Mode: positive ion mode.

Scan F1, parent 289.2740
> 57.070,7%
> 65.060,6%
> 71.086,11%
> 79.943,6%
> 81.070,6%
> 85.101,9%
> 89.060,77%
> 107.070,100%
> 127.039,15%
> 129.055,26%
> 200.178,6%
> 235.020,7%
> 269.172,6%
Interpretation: Likely formula C17H36O3 ([M+H]+, ion C17H37O3+). (p = 0.97). Retention time: 369 s.
Candidates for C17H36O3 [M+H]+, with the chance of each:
  2-(2-tridecoxyethoxy)ethanol, CCCCCCCCCCCCCOCCOCCO 0.41
  2-[2-(11-methyldodecoxy)ethoxy]ethanol, CC(C)CCCCCCCCCCOCCOCCO 0.04
  other 0.55
Annotated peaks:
  57.070 C4H9+
  71.086 C5H11+
  81.070 C6H9+
  85.101 C6H13+
  107.070 C4H11O3+

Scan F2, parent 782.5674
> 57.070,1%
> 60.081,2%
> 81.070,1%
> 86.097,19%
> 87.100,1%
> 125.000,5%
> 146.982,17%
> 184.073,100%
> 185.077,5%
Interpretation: Composition C42H82NNaO8P+; not identified further. Class: Glycerophospholipids. (p = 0.95). Retention time: 373 s.
Annotated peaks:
  86.097 C5H12N+
  146.982 C2H5NaO4P+

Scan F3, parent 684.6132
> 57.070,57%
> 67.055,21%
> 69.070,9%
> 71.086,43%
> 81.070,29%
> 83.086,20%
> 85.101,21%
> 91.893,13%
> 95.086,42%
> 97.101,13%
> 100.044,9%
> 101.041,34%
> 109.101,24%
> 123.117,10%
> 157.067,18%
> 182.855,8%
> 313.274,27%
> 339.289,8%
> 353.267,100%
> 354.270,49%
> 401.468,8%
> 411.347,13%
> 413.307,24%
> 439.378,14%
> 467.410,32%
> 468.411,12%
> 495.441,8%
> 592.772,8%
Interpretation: Lipid: TG 38:0 (C41H78O6, [M+NH4]+). Sum composition; the individual chains are not resolved. Retention time: 375 s.
Annotated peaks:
  57.070 C4H9+
  67.055 C5H7+
  69.070 C5H9+
  71.086 C5H11+
  81.070 C6H9+
  83.086 C6H11+
  85.101 C6H13+
  95.086 C7H11+
  97.101 C7H13+
  109.101 C8H13+
  123.117 C9H15+
  313.274 C19H37O3+
  411.347 C25H47O4+
  439.378 C27H51O4+
  467.410 C29H55O4+
  495.441 C31H59O4+

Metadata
Species: Homo sapiens
Acquired on: Q Exactive
Run details: material: human milk
Accession: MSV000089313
